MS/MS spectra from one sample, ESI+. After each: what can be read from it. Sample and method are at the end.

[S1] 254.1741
93.070	24
95.085	25
109.101	30
111.080	330	C7H11O+
139.075	891	C8H11O2+
149.132	47	C11H17+
151.148	62	C11H19+
177.127	221	C12H17O+
195.137	999	C12H19O2+
208.170	33
223.132	51	C13H19O3+
236.073	57
236.164	312	C14H22NO2+
241.143	140
254.175	531	C14H24NO3+ precursor
Assignment: Ion C14H24NO3+, likely [M+H]+ of C14H23NO3; structure open. RT 2.9 min.

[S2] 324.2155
121.064	70	C8H9O+
149.060	34
149.096	49	C10H13O+
163.075	24
177.091	999	C11H13O2+
187.087	34
191.106	158	C12H15O2+
205.122	36
219.138	814	C14H19O2+
233.153	145	C15H21O2+
Assignment: Ion formula C18H30NO4+; adduct and structure open. RT 4.6 min.

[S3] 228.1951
79.054	31
81.070	367	C6H9+
83.085	399	C6H11+
85.065	69	C5H9O+
91.054	72	C7H7+
93.070	141	C7H9+
95.085	999	C7H11+
97.065	93	C6H9O+
97.101	315	C7H13+
99.080	28
105.070	83	C8H9+
107.085	61	C8H11+
109.101	703	C8H13+
111.080	130	C7H11O+
119.085	194	C9H11+
121.101	71	C9H13+
123.080	55	C8H11O+
123.116	96	C9H15+
125.096	21
129.090	32
133.101	238	C10H13+
135.116	63	C10H15+
137.096	89
146.961	22
147.116	149	C11H15+
149.132	88	C11H17+
151.112	59	C10H15O+
151.148	125	C11H19+
155.107	22
163.940	115
175.148	893	C13H19+
181.950	60
193.158	389	C13H21O+
210.185	29
211.169	86	C13H23O2+
228.196	180	C13H26NO2+ precursor
Assignment: Ion formula C13H26NO2+; adduct and structure open. Class: Fatty Acyls. RT 3.8 min.

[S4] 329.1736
86.096	154
93.070	68	C7H9+
95.085	213	C7H11+
111.080	593	C7H11O+
123.080	83	C8H11O+
137.059	56	C8H9O2+
137.095	37
139.075	969	C8H11O2+
165.091	91	C10H13O2+
207.010	47
208.882	43
215.106	42	C14H15O2+
217.122	94	C14H17O2+
231.138	672	C15H19O2+
241.122	158	C16H17O2+
259.132	63	C16H19O3+
264.872	73
269.116	65	C17H17O3+
282.882	68
283.168	50	C19H23O2+
287.124	192
301.181	49
302.693	43
314.112	59
329.174	999	C20H25O4+ precursor
Assignment: Precursor ion composition C20H25O4+; no structure assigned. RT 3.7 min.

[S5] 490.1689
149.023	225	C8H5O3+
175.038	31
193.049	176	C10H9O4+
341.065	88	C18H13O7+
385.090	139	C20H17O8+
429.118	207	C22H21O9+
473.077	41
473.143	999	C24H25O10+
Assignment: Ion C24H28NO10+, likely [M+NH4]+ of C24H24O10; structure open. Class: Carboxylic acids and derivatives. RT 4.2 min.
Structure candidates for C24H24O10 [M+NH4]+, most likely first: 22% O=C1OCCOCCOC(=O)c2ccc(cc2)C(=O)OCCOCCOC(=O)c2ccc1cc2; 13% O=C1OCCOCCOC(=O)c2cccc(c2)C(=O)OCCOCCOC(=O)c2cccc1c2; 5% O=C1OCCOCCOC(=O)c2ccccc2C(=O)OCCOCCOC(=O)c2ccccc21; 60% other

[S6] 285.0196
92.049	65	C6H6N+ from *c1ccc(N)cc1
108.044	360	C6H6NO+
130.016	37	C4H5ClN3+ from *Nc1ccc(Cl)nn1
156.011	999	C6H6NO2S+ from *S(=O)(=O)c1ccc(N)cc1
285.020	167	C10H10ClN4O2S+ precursor
Assignment: Putatively Sulfachloropyridazine (C10H9ClN4O2S, [M+H]+): Nc1ccc(S(=O)(=O)Nc2ccc(Cl)nn2)cc1. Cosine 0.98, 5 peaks. RT 2.2 min.

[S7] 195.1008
79.054	44	C6H7+
81.070	32	C6H9+
91.054	42	C7H7+
93.070	28	C7H9+
95.085	27	C7H11+
105.070	33	C8H9+
107.085	319	C8H11+
109.101	27	C8H13+
109.958	88
117.069	30	C9H9+
119.085	22	C9H11+
121.064	64	C8H9O+
121.101	25	C9H13+
135.043	21	C8H7O2+
135.080	999	C9H11O+
135.115	35
136.047	40
136.088	99
137.096	29	C9H13O+
149.132	20
159.117	20
163.075	754	C10H11O2+
177.127	26
181.085	85
195.101	60	C11H15O3+ precursor
Assignment: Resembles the [M+H-H2O]+ spectrum of Sinapyl alcohol (COc1cc(C=CCO)cc(OC)c1O, m/z 193.0859); the precursor differs by +H2. 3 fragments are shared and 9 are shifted. That gives C11H15O3+. Likely change: two more hydrogens (a reduced form). The formula is firmer than the structure. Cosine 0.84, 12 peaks. RT 3.2 min.

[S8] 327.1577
81.070	59	C6H9+
83.085	18
91.054	60	C7H7+
95.085	85	C7H11+
109.101	52	C8H13+
117.069	39	C9H9+
135.044	50	C8H7O2+
149.059	42	C9H9O2+
161.059	27	C10H9O2+
177.091	565	C11H13O2+
185.059	35	C12H9O2+
191.106	16
197.096	56	C14H13O+
203.105	37
213.091	29	C14H13O2+
215.069	39	C13H11O3+
215.106	41	C14H15O2+
223.110	17
225.090	34	C15H13O2+
227.106	85	C15H15O2+
231.101	113	C14H15O3+
239.106	87	C16H15O2+
240.113	58	C16H16O2+•
241.121	65	C16H17O2+
243.064	17
243.101	38	C15H15O3+
257.116	51	C16H17O3+
267.100	49	C17H15O3+
271.167	18
271.226	18
281.153	55	C19H21O2+
284.103	189	C17H16O4+•
285.111	318	C17H17O4+
285.143	24
299.164	92	C19H23O3+
327.156	999	C20H23O4+ precursor
Assignment: Ion formula C20H23O4+; adduct and structure open. RT 4.6 min.

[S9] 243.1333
81.070	22
84.044	682	C4H6NO+
86.096	999	C5H12N+
102.091	142	C5H12NO+
113.071	21
123.116	50	C9H15+
129.065	84	C5H9N2O2+
132.102	800	C6H14NO2+
141.065	85	C6H9N2O2+
197.128	751	C10H17N2O2+
225.123	37
243.133	163	C11H19N2O4+ precursor
Assignment: Ion formula C11H19N2O4+; adduct and structure open. Class: Carboxylic acids and derivatives. RT 1.9 min.

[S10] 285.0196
92.049	46	C6H6N+ from *c1ccc(N)cc1
108.044	346	C6H6NO+
110.060	22	C6H8NO+
130.016	32	C4H5ClN3+ from *Nc1ccc(Cl)nn1
156.011	999	C6H6NO2S+ from *S(=O)(=O)c1ccc(N)cc1
285.020	190	C10H10ClN4O2S+ precursor
Assignment: C10H9ClN4O2S, seen as [M+H]+. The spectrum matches Sulfachloropyridazine, Nc1ccc(S(=O)(=O)Nc2ccc(Cl)nn2)cc1 (MSI level 2). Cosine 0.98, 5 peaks. RT 2.5 min.

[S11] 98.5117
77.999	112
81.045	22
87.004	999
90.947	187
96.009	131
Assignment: No confident match or formula. RT 3.0 min.

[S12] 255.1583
81.070	21
83.049	42	C5H7O+
83.085	187	C6H11+
93.070	162	C7H9+
95.085	34
109.101	26
111.080	319	C7H11O+
115.039	249	C5H7O3+
121.065	21
125.096	238	C8H13O+
139.075	999	C8H11O2+
143.106	214	C8H15O2+
153.091	292	C9H13O2+
167.070	70	C9H11O3+
171.101	860	C9H15O3+
185.080	30
195.137	279	C12H19O2+
199.096	797	C10H15O4+
227.164	171	C13H23O3+
255.160	45	C14H23O4+ precursor
Assignment: Ion formula C14H23O4+; adduct and structure open. RT 3.8 min.

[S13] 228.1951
79.054	61	C6H7+
81.070	358	C6H9+
83.085	388	C6H11+
85.065	65	C5H9O+
91.054	62	C7H7+
93.070	121	C7H9+
95.085	999	C7H11+
97.065	101	C6H9O+
97.101	289	C7H13+
99.080	32
105.070	70	C8H9+
107.085	83	C8H11+
109.101	682	C8H13+
111.080	110	C7H11O+
111.117	48	C8H15+
119.085	197	C9H11+
121.101	47	C9H13+
123.080	53	C8H11O+
123.116	99	C9H15+
125.096	30
129.090	28
133.101	229	C10H13+
135.117	60	C10H15+
137.096	109
141.091	27
147.116	124	C11H15+
149.132	67	C11H17+
151.111	41	C10H15O+
151.148	121	C11H19+
155.107	26
166.122	27
175.148	774	C13H19+
193.158	322	C13H21O+
210.185	28
211.169	93	C13H23O2+
228.195	142	C13H26NO2+ precursor
Assignment: Ion formula C13H26NO2+; adduct and structure open. RT 3.6 min.

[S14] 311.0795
92.049	24	C6H6N+ from *c1ccc(N)cc1
108.044	231	C6H6NO+
127.050	19	C5H7N2O2+
154.061	17	C6H8N3O2+ from *Nc1cc(OC)nc(OC)n1
155.069	40
156.011	477	C6H6NO2S+ from *S(=O)(=O)c1ccc(N)cc1
156.076	539	C6H10N3O2+ from *Nc1cc(OC)nc(OC)n1
173.058	29
218.022	102	C6H8N3O4S+ from *S(=O)(=O)Nc1cc(OC)nc(OC)n1
230.079	26
245.103	153	C12H13N4O2+
311.079	999	C12H15N4O4S+ precursor
Assignment: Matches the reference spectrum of Sulfadimethoxine. Formula C12H14N4O4S, ion [M+H]+, structure COc1cc(NS(=O)(=O)c2ccc(N)cc2)nc(OC)n1. RT 3.0 min.

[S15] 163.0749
79.054	51	C6H7+
91.054	31	C7H7+
93.070	15	C7H9+
95.049	7	C6H7O+
97.028	7	C5H5O2+
105.033	114	C7H5O+
105.070	24	C8H9+
107.049	10	C7H7O+
107.085	105	C8H11+
109.065	9	C7H9O+
115.054	19	C9H7+
116.966	16
117.070	61	C9H9+
121.064	131	C8H9O+
121.101	15
121.957	5
133.064	5
135.043	6	C8H7O2+
135.080	128	C9H11O+
139.981	34
140.029	8
145.065	18	C10H9O+
163.075	999	C10H11O2+ precursor
Assignment: Ion formula C10H11O2+; adduct and structure open. RT 3.3 min.

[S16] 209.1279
91.054	13	C7H7+
107.049	14	C7H7O+
109.065	7
121.064	237	C8H9O+
124.075	26	C7H10NO+
125.059	151	C7H9O2+
149.096	6
150.055	33	C8H8NO2+
150.091	18	C9H12NO+
167.081	77	C8H11N2O2+
167.106	13	C10H15O2+
181.134	6
191.118	6
192.101	34	C11H14NO2+
209.128	999	C11H17N2O2+ precursor
Assignment: Ion formula C11H17N2O2+; adduct and structure open. RT 1.8 min.

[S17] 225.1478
81.070	557	C6H9+
83.049	138	C5H7O+
83.085	403	C6H11+
85.065	307	C5H9O+
93.070	350	C7H9+
95.085	912	C7H11+
105.069	225	C8H9+
107.085	218	C8H11+
109.064	261	C7H9O+
109.101	667	C8H13+
111.080	341	C7H11O+
119.085	269	C9H11+
121.101	356	C9H13+
123.080	251	C8H11O+
123.116	343	C9H15+
132.044	458
133.101	132	C10H13+
137.008	115
137.096	230	C9H13O+
137.132	917	C10H17+
147.116	140	C11H15+
149.132	305	C11H17+
161.132	251	C12H17+
165.090	586	C10H13O2+
165.127	999	C11H17O+
178.957	141
179.060	535
179.142	249	C12H19O+
183.138	132	C11H19O2+
189.126	109	C13H17O+
189.164	137
197.096	332
201.973	126
207.055	931
207.138	225	C13H19O2+
225.149	652	C13H21O3+ precursor
Assignment: Ion formula C13H21O3+; adduct and structure open. RT 3.3 min.

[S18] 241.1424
81.070	26
83.085	111	C6H11+
93.070	46	C7H9+
95.085	92	C7H11+
97.065	20
101.023	106	C4H5O3+
107.085	79	C8H11+
109.101	25
111.080	311	C7H11O+
121.101	126	C9H13+
123.080	103	C8H11O+
129.091	102	C7H13O2+
135.117	36
139.075	999	C8H11O2+
147.118	25
149.133	42	C11H17+
157.086	753	C8H13O3+
167.070	101	C9H11O3+
167.108	23
177.126	26
183.101	47	C10H15O3+
185.081	173	C9H13O4+
187.147	28
195.138	197	C12H19O2+
205.158	29
213.148	85	C12H21O3+
223.132	38
223.169	78
Assignment: Ion formula C13H21O4+; adduct and structure open. RT 3.2 min.

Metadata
Source: Homo sapiens
Acquired on: Q Exactive
This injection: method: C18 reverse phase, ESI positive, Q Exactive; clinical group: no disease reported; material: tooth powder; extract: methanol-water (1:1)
Project: phase2 1000 teeth
